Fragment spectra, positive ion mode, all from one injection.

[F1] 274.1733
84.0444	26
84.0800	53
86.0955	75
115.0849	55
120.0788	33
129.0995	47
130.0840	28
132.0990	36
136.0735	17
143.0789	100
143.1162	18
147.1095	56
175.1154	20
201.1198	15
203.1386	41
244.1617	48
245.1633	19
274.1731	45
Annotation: Likely formula C12H23N3O4 ([M+H]+, ion C12H24N3O4+). Elutes at 1.9 min.
Fragment ions: 274.1731 precursor | 244.1617 C11H22N3O3+ loss of CH2O | 203.1386 C9H19N2O3+ loss of C3H5NO | 201.1198 C9H17N2O3+ loss of C3H7NO | 143.1162 C7H15N2O+ loss of C5H9NO3 | 143.0789 C6H11N2O2+ loss of C6H13NO2 | 136.0735 C8H10NO+ loss of C4H14N2O3 | 130.0840 C6H12NO2+ loss of C6H12N2O2 | 129.0995 C6H13N2O+ loss of C6H11NO3 | 120.0788 C8H10N+ loss of C4H14N2O4 | 115.0849 C5H11N2O+ loss of C7H13NO3 | 86.0955 C5H12N+ loss of C7H12N2O4 | 84.0800 C5H10N+ loss of C7H14N2O4 | 84.0444 C4H6NO+ loss of C8H18N2O3

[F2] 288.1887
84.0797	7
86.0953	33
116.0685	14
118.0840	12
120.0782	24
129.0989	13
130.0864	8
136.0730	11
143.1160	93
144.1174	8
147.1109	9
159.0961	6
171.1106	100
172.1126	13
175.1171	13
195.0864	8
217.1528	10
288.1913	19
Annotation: Likely formula C13H25N3O4 ([M+H]+, ion C13H26N3O4+). Elutes at 1.9 min.
Fragment ions: 288.1913 precursor | 217.1528 C10H21N2O3+ loss of C3H5NO | 171.1106 C8H15N2O2+ loss of C5H11NO2 | 147.1109 C6H15N2O2+ loss of C7H11NO2 | 143.1160 C7H15N2O+ loss of C6H11NO3 | 136.0730 C8H10NO+ loss of C5H16N2O3 | 130.0864 C6H12NO2+ loss of C7H14N2O2 | 120.0782 C8H10N+ loss of C5H16N2O4 | 118.0840 C5H12NO2+ loss of C8H14N2O2 | 116.0685 C5H10NO2+ loss of C8H16N2O2 | 86.0953 C5H12N+ | 84.0797 C5H10N+
Possible structures for C13H25N3O4 [M+H]+ (probability): Gly-Ile-Val, CCC(C)C(NC(=O)CN)C(=O)NC(C(=O)O)C(C)C: 17% | Gly-Leu-Val, CC(C)CC(NC(=O)CN)C(=O)NC(C(=O)O)C(C)C: 9% | Gly-Val-Ile, CCC(C)C(NC(=O)C(NC(=O)CN)C(C)C)C(=O)O: 3% | none of these: 71%

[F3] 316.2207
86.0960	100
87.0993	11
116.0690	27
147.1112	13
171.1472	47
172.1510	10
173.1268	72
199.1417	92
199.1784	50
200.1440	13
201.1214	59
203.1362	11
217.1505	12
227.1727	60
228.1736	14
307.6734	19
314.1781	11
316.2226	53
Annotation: Likely formula C15H29N3O4 ([M+H]+, ion C15H30N3O4+). Elutes at 2.2 min.
Fragment ions: 316.2226 precursor | 227.1727 C12H23N2O2+ loss of C3H7NO2 | 217.1505 C10H21N2O3+ loss of C5H9NO | 203.1362 C9H19N2O3+ loss of C6H11NO | 201.1214 C9H17N2O3+ loss of C6H13NO | 199.1784 C11H23N2O+ loss of C4H7NO3 | 199.1417 C10H19N2O2+ loss of C5H11NO2 | 173.1268 C8H17N2O2+ loss of C7H13NO2 | 171.1472 C9H19N2O+ loss of C6H11NO3 | 147.1112 C6H15N2O2+ loss of C9H15NO2 | 116.0690 C5H10NO2+ | 86.0960 C5H12N+

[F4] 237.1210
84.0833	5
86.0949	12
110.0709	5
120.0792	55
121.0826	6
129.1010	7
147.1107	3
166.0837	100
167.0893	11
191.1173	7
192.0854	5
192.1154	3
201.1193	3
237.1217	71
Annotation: Likely formula C12H16N2O3 ([M+H]+, ion C12H17N2O3+). Likely class: Carboxylic acids and derivatives. Elutes at 1.8 min.
Fragment ions: 237.1217 precursor | 191.1173 C11H15N2O+ loss of CH2O2 | 166.0837 C9H12NO2+ loss of C3H5NO | 129.1010 C6H13N2O+ loss of C6H4O2 | 120.0792 C8H10N+ loss of C4H7NO3 | 86.0949 C5H12N+ loss of C7H5NO3
Possible structures for C12H16N2O3 [M+H]+ (probability): Ala-phe, CC(N)C(=O)NC(Cc1ccccc1)C(=O)O: 26% | beta-Ala-Phe, NCCC(=O)NC(Cc1ccccc1)C(=O)O: 5% | 2-[[2-(methylamino)acetyl]amino]-3-phenylpropanoic acid, CNCC(=O)NC(Cc1ccccc1)C(=O)O (in silico): 3% | none of these: 66%

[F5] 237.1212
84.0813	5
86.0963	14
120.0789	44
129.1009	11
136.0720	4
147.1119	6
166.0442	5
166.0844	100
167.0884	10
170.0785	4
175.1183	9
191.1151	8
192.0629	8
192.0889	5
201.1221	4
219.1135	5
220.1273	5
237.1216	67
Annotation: Likely formula C12H16N2O3 ([M+H]+, ion C12H17N2O3+). Likely class: Carboxylic acids and derivatives. Elutes at 1.9 min.
Fragment ions: 237.1216 precursor | 192.0629 C10H10NO3+ loss of C2H7N | 191.1151 C11H15N2O+ loss of CH2O2 | 170.0785 C8H12NO3+ loss of C4H5N | 166.0844 C9H12NO2+ loss of C3H5NO | 129.1009 C6H13N2O+ loss of C6H4O2 | 120.0789 C8H10N+ loss of C4H7NO3 | 86.0963 C5H12N+ loss of C7H5NO3 | 84.0813 C5H10N+ loss of C7H7NO3
Possible structures for C12H16N2O3 [M+H]+ (probability): Ala-phe, CC(N)C(=O)NC(Cc1ccccc1)C(=O)O: 26% | beta-Ala-Phe, NCCC(=O)NC(Cc1ccccc1)C(=O)O: 5% | 2-[[2-(methylamino)acetyl]amino]-3-phenylpropanoic acid, CNCC(=O)NC(Cc1ccccc1)C(=O)O (in silico): 3% | none of these: 66%

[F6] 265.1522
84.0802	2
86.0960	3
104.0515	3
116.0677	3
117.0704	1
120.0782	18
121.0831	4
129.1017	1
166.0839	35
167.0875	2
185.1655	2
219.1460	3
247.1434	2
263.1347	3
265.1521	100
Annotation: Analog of Glycyl-L-phenylalanine (NCC(=O)NC(Cc1ccccc1)C(=O)O); mass difference +42.0470, +C3H6. (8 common, 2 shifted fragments) Formula C14H20N2O3, [M+H]+. Treat the relationship as a lead only. Elutes at 2.2 min.
Fragment ions: 265.1521 precursor | 247.1434 C14H19N2O2+ loss of H2O | 219.1460 C13H19N2O+ loss of CH2O2 | 166.0839 C9H12NO2+ loss of C5H9NO | 129.1017 C6H13N2O+ loss of C8H8O2 | 120.0782 C8H10N+ loss of C6H11NO3 | 86.0960 C5H12N+ loss of C9H9NO3 | 84.0802 C5H10N+ loss of C9H11NO3

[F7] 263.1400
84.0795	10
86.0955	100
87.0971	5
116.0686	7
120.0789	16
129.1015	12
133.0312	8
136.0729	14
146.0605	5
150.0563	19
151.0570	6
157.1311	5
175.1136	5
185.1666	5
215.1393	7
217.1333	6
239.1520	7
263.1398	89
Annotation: Tentative composition C11H23N2O3S+. Elutes at 2.0 min.
Fragment ions: 263.1398 precursor | 217.1333 C10H21N2OS+ loss of CH2O2 | 175.1136 C9H19OS+ loss of C2H4N2O2 | 157.1311 C8H17N2O+ loss of C3H6O2S | 150.0563 C5H12NO2S+ loss of C6H11NO | 146.0605 C6H12NOS+ loss of C5H11NO2 | 136.0729 C8H10NO+ loss of C3H13NO2S | 133.0312 C5H9O2S+ loss of C6H14N2O | 129.1015 C6H13N2O+ loss of C5H10O2S | 120.0789 C8H10N+ loss of C3H13NO3S | 116.0686 C5H10NO2+ loss of C6H13NOS | 86.0955 C5H12N+ loss of C6H11NO3S | 84.0795 C5H10N+ loss of C6H13NO3S
Possible structures for C11H22N2O3S [M+H]+ (probability): Leu-met, CSCCC(NC(=O)C(N)CC(C)C)C(=O)O: 9% | H-Ile-Met-OH, CCC(C)C(N)C(=O)NC(CCSC)C(=O)O: 3% | none of these: 88%

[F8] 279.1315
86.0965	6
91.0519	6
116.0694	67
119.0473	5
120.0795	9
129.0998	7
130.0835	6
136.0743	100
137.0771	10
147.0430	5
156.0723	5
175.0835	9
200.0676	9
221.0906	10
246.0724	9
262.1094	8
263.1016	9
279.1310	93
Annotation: [M+H]+ of C14H18N2O4. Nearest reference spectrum tyrosyl-proline, NC(Cc1ccc(O)cc1)C(=O)N1CCCC1C(=O)O; the fit is partial, so an isomer is as likely. Elutes at 1.8 min.
Fragment ions: 279.1310 precursor | 147.0430 C9H7O2+ loss of C5H12N2O2 | 136.0743 C8H10NO+ loss of C6H9NO3 | 120.0795 C8H10N+ loss of C6H9NO4 | 119.0473 C8H7O+ loss of C6H12N2O3 | 116.0694 C5H10NO2+ loss of C9H9NO2 | 91.0519 C7H7+ loss of C7H12N2O4 | 86.0965 C5H12N+ loss of C9H7NO4

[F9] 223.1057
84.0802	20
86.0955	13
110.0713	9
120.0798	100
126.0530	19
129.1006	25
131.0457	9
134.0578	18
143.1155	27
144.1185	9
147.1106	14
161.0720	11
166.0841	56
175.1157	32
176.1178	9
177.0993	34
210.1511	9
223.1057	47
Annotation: [M+H]+ of C11H14N2O3: Glycyl-phenylalanine, NCC(=O)NC(Cc1ccccc1)C(=O)O, or an isomer much like it. Likely class: Carboxylic acids and derivatives. Elutes at 1.8 min.
Fragment ions: 223.1057 precursor | 177.0993 C10H13N2O+ loss of CH2O2 | 166.0841 C9H12NO2+ loss of C2H3NO | 134.0578 C8H8NO+ loss of C3H7NO2 | 126.0530 C6H8NO2+ loss of C5H7NO | 120.0798 C8H10N+ loss of C3H5NO3 | 86.0955 C5H12N+ loss of C6H3NO3 | 84.0802 C5H10N+ loss of C6H5NO3
Possible structures for C11H14N2O3 [M+H]+ (probability): Glycyl-phenylalanine, NCC(=O)NC(Cc1ccccc1)C(=O)O: 91% | none of these: 9%

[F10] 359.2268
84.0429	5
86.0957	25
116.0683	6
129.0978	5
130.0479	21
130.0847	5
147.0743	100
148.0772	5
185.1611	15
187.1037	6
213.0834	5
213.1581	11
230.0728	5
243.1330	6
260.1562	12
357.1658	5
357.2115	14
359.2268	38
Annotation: Likely formula C16H30N4O5 ([M+H]+, ion C16H31N4O5+). Likely class: Polypeptides. Elutes at 1.7 min.
Fragment ions: 359.2268 precursor | 260.1562 C11H22N3O4+ loss of C5H9NO | 243.1330 C11H19N2O4+ loss of C5H12N2O | 230.0728 C8H12N3O5+ loss of C8H19N | 213.1581 C11H21N2O2+ loss of C5H10N2O3 | 213.0834 C9H13N2O4+ loss of C7H18N2O | 147.0743 C5H11N2O3+ | 130.0847 C6H12NO2+ | 130.0479 C5H8NO3+ | 86.0957 C5H12N+ | 84.0429 C4H6NO+
Possible structures for C16H30N4O5 [M+H]+ (probability): Val-Leu-Gln, CC(C)CC(NC(=O)C(N)C(C)C)C(=O)NC(CCC(N)=O)C(=O)O: 30% | Val-Ile-Gln, CCC(C)C(NC(=O)C(N)C(C)C)C(=O)NC(CCC(N)=O)C(=O)O: 11% | none of these: 59%

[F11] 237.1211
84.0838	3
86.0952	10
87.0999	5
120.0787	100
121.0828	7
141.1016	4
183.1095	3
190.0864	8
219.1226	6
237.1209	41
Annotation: Likely formula C12H16N2O3 ([M+H]+, ion C12H17N2O3+). Elutes at 1.7 min.
Fragment ions: 237.1209 precursor | 190.0864 C11H12NO2+ loss of CH5NO | 120.0787 C8H10N+ loss of C4H7NO3 | 86.0952 C5H12N+ loss of C7H5NO3

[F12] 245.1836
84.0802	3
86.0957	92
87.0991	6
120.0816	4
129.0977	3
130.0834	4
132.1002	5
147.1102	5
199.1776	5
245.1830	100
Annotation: Ion formula C12H25N2O3+; adduct and structure open. Possibly formed in the source. Elutes at 2.1 min.
Fragment ions: 245.1830 precursor | 199.1776 C11H23N2O+ loss of CH2O2 | 147.1102 C6H15N2O2+ loss of C6H10O | 132.1002 C6H14NO2+ loss of C6H11NO | 86.0957 C5H12N+ loss of C7H13NO3

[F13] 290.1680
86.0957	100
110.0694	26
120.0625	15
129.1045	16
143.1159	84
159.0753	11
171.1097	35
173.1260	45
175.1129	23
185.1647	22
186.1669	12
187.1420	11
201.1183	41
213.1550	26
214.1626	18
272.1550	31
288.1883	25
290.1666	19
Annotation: Likely formula C12H23N3O5 ([M+H]+, ion C12H24N3O5+). Elutes at 1.7 min.
Fragment ions: 290.1666 precursor | 187.1420 C9H19N2O2+ loss of C3H5NO3 | 185.1647 C10H21N2O+ loss of C2H3NO4 | 173.1260 C8H17N2O2+ loss of C4H7NO3 | 171.1097 C8H15N2O2+ loss of C4H9NO3 | 159.0753 C6H11N2O3+ loss of C6H13NO2 | 143.1159 C7H15N2O+ loss of C5H9NO4 | 110.0694 C5H8N3+ loss of C7H16O5 | 86.0957 C5H12N+

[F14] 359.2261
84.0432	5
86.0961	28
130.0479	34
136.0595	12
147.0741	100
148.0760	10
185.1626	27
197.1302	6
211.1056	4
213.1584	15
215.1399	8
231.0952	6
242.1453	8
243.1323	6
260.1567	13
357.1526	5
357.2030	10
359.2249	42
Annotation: Likely formula C16H30N4O5 ([M+H]+, ion C16H31N4O5+). Elutes at 1.7 min.
Fragment ions: 359.2249 precursor | 260.1567 C11H22N3O4+ loss of C5H9NO | 243.1323 C11H19N2O4+ loss of C5H12N2O | 242.1453 C11H20N3O3+ loss of C5H11NO2 | 231.0952 C9H15N2O5+ loss of C7H16N2 | 213.1584 C11H21N2O2+ loss of C5H10N2O3 | 211.1056 C10H15N2O3+ loss of C6H16N2O2 | 185.1626 C10H21N2O+ loss of C6H10N2O4 | 147.0741 C5H11N2O3+ | 136.0595 C4H10NO4+ | 130.0479 C5H8NO3+ | 86.0961 C5H12N+ | 84.0432 C4H6NO+
Possible structures for C16H30N4O5 [M+H]+ (probability): Val-Leu-Gln, CC(C)CC(NC(=O)C(N)C(C)C)C(=O)NC(CCC(N)=O)C(=O)O: 30% | Val-Ile-Gln, CCC(C)C(NC(=O)C(N)C(C)C)C(=O)NC(CCC(N)=O)C(=O)O: 11% | none of these: 59%

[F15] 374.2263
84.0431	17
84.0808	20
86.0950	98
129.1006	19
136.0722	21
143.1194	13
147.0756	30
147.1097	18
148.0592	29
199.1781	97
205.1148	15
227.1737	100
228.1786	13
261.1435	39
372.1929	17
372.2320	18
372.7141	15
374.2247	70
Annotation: Likely formula C17H31N3O6 ([M+H]+, ion C17H32N3O6+). Elutes at 2.0 min.
Fragment ions: 374.2247 precursor | 227.1737 C12H23N2O2+ loss of C5H9NO4 | 205.1148 C8H17N2O4+ loss of C9H15NO2 | 199.1781 C11H23N2O+ loss of C6H9NO5 | 148.0592 C5H10NO4+ | 147.0756 C5H11N2O3+ | 129.1006 C6H13N2O+ | 86.0950 C5H12N+ | 84.0808 C5H10N+ | 84.0431 C4H6NO+
Possible structures for C17H31N3O6 [M+H]+ (probability): Leu-Leu-Glu, CC(C)CC(N)C(=O)NC(CC(C)C)C(=O)NC(CCC(=O)O)C(=O)O: 9% | Ile-Ile-Glu, CCC(C)C(N)C(=O)NC(C(=O)NC(CCC(=O)O)C(=O)O)C(C)CC: 5% | Leu-Ile-Glu, CCC(C)C(NC(=O)C(N)CC(C)C)C(=O)NC(CCC(=O)O)C(=O)O: 4% | Ile-Leu-Glu, CCC(C)C(N)C(=O)NC(CC(C)C)C(=O)NC(CCC(=O)O)C(=O)O: 4% | none of these: 78%

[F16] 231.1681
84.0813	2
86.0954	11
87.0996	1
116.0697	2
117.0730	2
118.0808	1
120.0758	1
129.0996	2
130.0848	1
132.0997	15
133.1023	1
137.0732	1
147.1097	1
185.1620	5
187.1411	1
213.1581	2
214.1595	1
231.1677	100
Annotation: Likely formula C11H22N2O3 ([M+H]+, ion C11H23N2O3+). Likely class: Carboxylic acids and derivatives. Elutes at 1.8 min.
Fragment ions: 231.1677 precursor | 213.1581 C11H21N2O2+ loss of H2O | 187.1411 C9H19N2O2+ loss of C2H4O | 185.1620 C10H21N2O+ loss of CH2O2 | 132.0997 C6H14NO2+ loss of C5H9NO | 130.0848 C6H12NO2+ loss of C5H11NO | 129.0996 C6H13N2O+ loss of C5H10O2 | 116.0697 C5H10NO2+ loss of C6H13NO | 86.0954 C5H12N+ loss of C6H11NO3 | 84.0813 C5H10N+ loss of C6H13NO3
Possible structures for C11H22N2O3 [M+H]+ (probability): Valylleucine, CC(C)CC(NC(=O)C(N)C(C)C)C(=O)O: 7% | ValylIsoleucine, CCC(C)C(NC(=O)C(N)C(C)C)C(=O)O: 7% | Leucylvaline, CC(C)CC(N)C(=O)NC(C(=O)O)C(C)C: 5% | CCCCNCC(=O)NC(C(=O)O)C(C)C: 3% | 2-(5-aminopentanoylamino)-4-methylpentanoic acid, CC(C)CC(NC(=O)CCCCN)C(=O)O: 3% | none of these: 75%

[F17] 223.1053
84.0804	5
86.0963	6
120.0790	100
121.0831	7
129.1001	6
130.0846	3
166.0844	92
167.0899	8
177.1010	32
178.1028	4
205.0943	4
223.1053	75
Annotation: [M+H]+ of C11H14N2O3: Glycyl-phenylalanine, NCC(=O)NC(Cc1ccccc1)C(=O)O, or an isomer much like it. Likely class: Carboxylic acids and derivatives. Elutes at 1.8 min.
Fragment ions: 223.1053 precursor | 205.0943 C11H13N2O2+ loss of H2O | 177.1010 C10H13N2O+ loss of CH2O2 | 166.0844 C9H12NO2+ loss of C2H3NO | 120.0790 C8H10N+ loss of C3H5NO3 | 86.0963 C5H12N+ loss of C6H3NO3 | 84.0804 C5H10N+ loss of C6H5NO3
Possible structures for C11H14N2O3 [M+H]+ (probability): Glycyl-phenylalanine, NCC(=O)NC(Cc1ccccc1)C(=O)O: 91% | none of these: 9%

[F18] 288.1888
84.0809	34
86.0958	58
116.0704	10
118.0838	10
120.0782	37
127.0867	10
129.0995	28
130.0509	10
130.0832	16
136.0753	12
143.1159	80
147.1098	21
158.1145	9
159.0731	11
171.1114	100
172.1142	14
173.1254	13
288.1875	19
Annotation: Likely formula C13H25N3O4 ([M+H]+, ion C13H26N3O4+). Elutes at 1.9 min.
Fragment ions: 288.1875 precursor | 173.1254 C8H17N2O2+ loss of C5H9NO2 | 171.1114 C8H15N2O2+ loss of C5H11NO2 | 158.1145 C8H16NO2+ loss of C5H10N2O2 | 147.1098 C6H15N2O2+ loss of C7H11NO2 | 143.1159 C7H15N2O+ loss of C6H11NO3 | 136.0753 C8H10NO+ loss of C5H16N2O3 | 129.0995 C6H13N2O+ loss of C7H13NO3 | 127.0867 C6H11N2O+ loss of C7H15NO3 | 120.0782 C8H10N+ loss of C5H16N2O4 | 118.0838 C5H12NO2+ loss of C8H14N2O2 | 116.0704 C5H10NO2+ loss of C8H16N2O2 | 86.0958 C5H12N+ | 84.0809 C5H10N+
Possible structures for C13H25N3O4 [M+H]+ (probability): Gly-Leu-Val, CC(C)CC(NC(=O)CN)C(=O)NC(C(=O)O)C(C)C: 6% | Gly-Ile-Val, CCC(C)C(NC(=O)CN)C(=O)NC(C(=O)O)C(C)C: 4% | none of these: 90%

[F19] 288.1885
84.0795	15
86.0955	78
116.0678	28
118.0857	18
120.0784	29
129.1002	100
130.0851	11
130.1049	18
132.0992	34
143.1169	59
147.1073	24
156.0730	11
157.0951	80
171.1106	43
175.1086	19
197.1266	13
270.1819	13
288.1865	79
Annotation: Likely formula C13H25N3O4 ([M+H]+, ion C13H26N3O4+). Elutes at 2.2 min.
Fragment ions: 288.1865 precursor | 197.1266 C10H17N2O2+ loss of C3H9NO2 | 171.1106 C8H15N2O2+ loss of C5H11NO2 | 157.0951 C7H13N2O2+ loss of C6H13NO2 | 143.1169 C7H15N2O+ loss of C6H11NO3 | 132.0992 C6H14NO2+ loss of C7H12N2O2 | 130.0851 C6H12NO2+ loss of C7H14N2O2 | 129.1002 C6H13N2O+ loss of C7H13NO3 | 120.0784 C8H10N+ loss of C5H16N2O4 | 118.0857 C5H12NO2+ loss of C8H14N2O2 | 86.0955 C5H12N+ | 84.0795 C5H10N+
Possible structures for C13H25N3O4 [M+H]+ (probability): Gly-Val-Leu, CC(C)CC(NC(=O)C(NC(=O)CN)C(C)C)C(=O)O: 16% | Gly-Leu-Val, CC(C)CC(NC(=O)CN)C(=O)NC(C(=O)O)C(C)C: 11% | Gly-Val-Ile, CCC(C)C(NC(=O)C(NC(=O)CN)C(C)C)C(=O)O: 9% | Gly-Ile-Val, CCC(C)C(NC(=O)CN)C(=O)NC(C(=O)O)C(C)C: 7% | none of these: 57%

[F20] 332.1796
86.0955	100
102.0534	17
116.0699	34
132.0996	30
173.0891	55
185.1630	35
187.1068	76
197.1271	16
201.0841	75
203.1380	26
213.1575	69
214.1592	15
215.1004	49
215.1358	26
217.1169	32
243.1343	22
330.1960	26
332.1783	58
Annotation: Likely formula C14H25N3O6 ([M+H]+, ion C14H26N3O6+). Elutes at 1.9 min.
Fragment ions: 332.1783 precursor | 217.1169 C9H17N2O4+ loss of C5H9NO2 | 215.1358 C10H19N2O3+ loss of C4H7NO3 | 215.1004 C9H15N2O4+ loss of C5H11NO2 | 213.1575 C11H21N2O2+ loss of C3H5NO4 | 203.1380 C9H19N2O3+ loss of C5H7NO3 | 201.0841 C8H13N2O4+ loss of C6H13NO2 | 197.1271 C10H17N2O2+ loss of C4H9NO4 | 187.1068 C8H15N2O3+ loss of C6H11NO3 | 185.1630 C10H21N2O+ loss of C4H5NO5 | 173.0891 C7H13N2O3+ loss of C7H13NO3 | 132.0996 C6H14NO2+ | 116.0699 C5H10NO2+ | 102.0534 C4H8NO2+ | 86.0955 C5H12N+

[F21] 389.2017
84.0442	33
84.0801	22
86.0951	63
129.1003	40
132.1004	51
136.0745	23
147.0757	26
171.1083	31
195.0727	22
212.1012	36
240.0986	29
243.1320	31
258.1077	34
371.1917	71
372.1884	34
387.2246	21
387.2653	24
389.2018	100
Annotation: Likely formula C16H28N4O7 ([M+H]+, ion C16H29N4O7+). Elutes at 1.9 min.
Fragment ions: 389.2018 precursor | 371.1917 C16H27N4O6+ loss of H2O | 243.1320 C11H19N2O4+ loss of C5H10N2O3 | 240.0986 C15H14NO2+ loss of CH15N3O5 | 212.1012 C9H14N3O3+ loss of C7H15NO4 | 147.0757 C5H11N2O3+ | 136.0745 C8H10NO+ | 132.1004 C6H14NO2+ | 129.1003 C6H13N2O+ | 86.0951 C5H12N+ | 84.0801 C5H10N+ | 84.0442 C4H6NO+

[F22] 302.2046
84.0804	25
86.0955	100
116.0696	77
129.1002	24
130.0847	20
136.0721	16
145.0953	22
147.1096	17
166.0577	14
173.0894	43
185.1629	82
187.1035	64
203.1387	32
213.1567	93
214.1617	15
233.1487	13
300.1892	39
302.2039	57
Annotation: Likely formula C14H27N3O4 ([M+H]+, ion C14H28N3O4+). Elutes at 1.9 min.
Fragment ions: 302.2039 precursor | 233.1487 C10H21N2O4+ loss of C4H7N | 213.1567 C11H21N2O2+ loss of C3H7NO2 | 203.1387 C9H19N2O3+ loss of C5H9NO | 185.1629 C10H21N2O+ loss of C4H7NO3 | 173.0894 C7H13N2O3+ loss of C7H15NO | 145.0953 C6H13N2O2+ loss of C8H15NO2 | 130.0847 C6H12NO2+ loss of C8H16N2O2 | 129.1002 C6H13N2O+ loss of C8H15NO3 | 116.0696 C5H10NO2+ loss of C9H18N2O2 | 86.0955 C5H12N+ | 84.0804 C5H10N+

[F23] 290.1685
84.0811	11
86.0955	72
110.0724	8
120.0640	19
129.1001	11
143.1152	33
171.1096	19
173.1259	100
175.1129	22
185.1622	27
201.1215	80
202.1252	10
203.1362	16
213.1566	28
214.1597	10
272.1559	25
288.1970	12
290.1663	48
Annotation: Likely formula C12H23N3O5 ([M+H]+, ion C12H24N3O5+). Elutes at 1.7 min.
Fragment ions: 290.1663 precursor | 272.1559 C12H22N3O4+ loss of H2O | 213.1566 C11H21N2O2+ loss of CH3NO3 | 203.1362 C9H19N2O3+ loss of C3H5NO2 | 201.1215 C9H17N2O3+ loss of C3H7NO2 | 185.1622 C10H21N2O+ loss of C2H3NO4 | 173.1259 C8H17N2O2+ loss of C4H7NO3 | 171.1096 C8H15N2O2+ loss of C4H9NO3 | 143.1152 C7H15N2O+ loss of C5H9NO4 | 129.1001 C6H13N2O+ loss of C6H11NO4 | 120.0640 C4H10NO3+ loss of C8H14N2O2 | 86.0955 C5H12N+ | 84.0811 C5H10N+

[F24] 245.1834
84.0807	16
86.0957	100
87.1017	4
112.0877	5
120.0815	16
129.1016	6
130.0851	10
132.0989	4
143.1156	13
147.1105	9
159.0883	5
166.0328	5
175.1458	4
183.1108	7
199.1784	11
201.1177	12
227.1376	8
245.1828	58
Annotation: Ion formula C12H25N2O3+; adduct and structure open. Likely class: Carboxylic acids and derivatives. Possibly formed in the source. Elutes at 2.2 min.
Fragment ions: 245.1828 precursor | 199.1784 C11H23N2O+ loss of CH2O2 | 183.1108 C9H15N2O2+ loss of C3H10O | 147.1105 C6H15N2O2+ loss of C6H10O | 143.1156 C7H15N2O+ loss of C5H10O2 | 130.0851 C6H12NO2+ loss of C6H13NO | 129.1016 C6H13N2O+ loss of C6H12O2 | 86.0957 C5H12N+ loss of C7H13NO3 | 84.0807 C5H10N+ loss of C7H15NO3

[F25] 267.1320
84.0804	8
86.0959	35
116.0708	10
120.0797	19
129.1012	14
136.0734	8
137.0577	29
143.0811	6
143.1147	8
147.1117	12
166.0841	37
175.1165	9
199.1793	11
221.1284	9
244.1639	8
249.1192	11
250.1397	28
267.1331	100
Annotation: Tentative composition C13H19N2O4+. Elutes at 1.9 min.
Fragment ions: 267.1331 precursor | 249.1192 C13H17N2O3+ loss of H2O | 221.1284 C12H17N2O2+ loss of CH2O2 | 166.0841 C9H12NO2+ loss of C4H7NO2 | 147.1117 C6H15N2O2+ loss of C7H4O2 | 143.0811 C6H11N2O2+ loss of C7H8O2 | 137.0577 C8H9O2+ loss of C5H10N2O2 | 136.0734 C8H10NO+ loss of C5H9NO3 | 129.1012 C6H13N2O+ loss of C7H6O3 | 120.0797 C8H10N+ loss of C5H9NO4 | 116.0708 C5H10NO2+ loss of C8H9NO2 | 86.0959 C5H12N+ loss of C8H7NO4 | 84.0804 C5H10N+ loss of C8H9NO4
Possible structures for C13H18N2O4 [M+H]+ (probability): H-Thr-Phe-OH, CC(O)C(N)C(=O)NC(Cc1ccccc1)C(=O)O: 30% | none of these: 70%

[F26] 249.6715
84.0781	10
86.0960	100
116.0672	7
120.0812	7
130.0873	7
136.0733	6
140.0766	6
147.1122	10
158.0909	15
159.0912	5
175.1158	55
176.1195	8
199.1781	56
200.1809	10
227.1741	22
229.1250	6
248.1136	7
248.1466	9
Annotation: No confident match or formula. Elutes at 1.9 min.

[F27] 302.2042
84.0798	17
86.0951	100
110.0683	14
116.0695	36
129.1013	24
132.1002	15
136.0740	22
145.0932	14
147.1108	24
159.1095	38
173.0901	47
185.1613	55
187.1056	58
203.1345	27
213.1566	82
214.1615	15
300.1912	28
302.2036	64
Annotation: Likely formula C14H27N3O4 ([M+H]+, ion C14H28N3O4+). Elutes at 1.9 min.
Fragment ions: 302.2036 precursor | 213.1566 C11H21N2O2+ loss of C3H7NO2 | 187.1056 C8H15N2O3+ loss of C6H13NO | 185.1613 C10H21N2O+ loss of C4H7NO3 | 173.0901 C7H13N2O3+ loss of C7H15NO | 147.1108 C6H15N2O2+ loss of C8H13NO2 | 136.0740 C8H10NO+ loss of C6H18N2O3 | 132.1002 C6H14NO2+ loss of C8H14N2O2 | 129.1013 C6H13N2O+ loss of C8H15NO3 | 116.0695 C5H10NO2+ loss of C9H18N2O2 | 86.0951 C5H12N+ | 84.0798 C5H10N+

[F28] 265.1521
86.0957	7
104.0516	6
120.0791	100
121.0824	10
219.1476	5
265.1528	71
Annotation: [M+H]+ of Phenylalanylvaline (C14H20N2O3); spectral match. C(c1ccccc1)C(N)C(=O)NC(C(=O)O)C(C)C No standard was run, so an isomer is possible. (Organic acids and derivatives > Carboxylic acids and derivatives). Elutes at 2.1 min.
Fragment ions: 265.1528 precursor | 219.1476 C13H19N2O+ loss of CH2O2 | 120.0791 C8H10N+ phenylalanine immonium | 86.0957 C5H12N+ loss of C9H9NO3

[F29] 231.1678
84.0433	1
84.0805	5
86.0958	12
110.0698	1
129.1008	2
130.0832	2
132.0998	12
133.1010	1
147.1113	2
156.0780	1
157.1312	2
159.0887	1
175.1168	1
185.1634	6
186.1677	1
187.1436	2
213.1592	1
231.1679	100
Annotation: Likely formula C11H22N2O3 ([M+H]+, ion C11H23N2O3+). Elutes at 1.8 min.
Fragment ions: 231.1679 precursor | 213.1592 C11H21N2O2+ loss of H2O | 187.1436 C9H19N2O2+ loss of C2H4O | 185.1634 C10H21N2O+ loss of CH2O2 | 157.1312 C8H17N2O+ loss of C3H6O2 | 147.1113 C6H15N2O2+ loss of C5H8O | 132.0998 C6H14NO2+ loss of C5H9NO | 129.1008 C6H13N2O+ loss of C5H10O2 | 86.0958 C5H12N+ loss of C6H11NO3 | 84.0805 C5H10N+ loss of C6H13NO3 | 84.0433 C4H6NO+ loss of C7H17NO2

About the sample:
Species: Mus musculus
Acquired on: maXis
Preparation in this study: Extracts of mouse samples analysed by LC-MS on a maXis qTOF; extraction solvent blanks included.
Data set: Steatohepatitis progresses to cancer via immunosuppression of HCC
Keywords: HCC, NAFLD, NASH
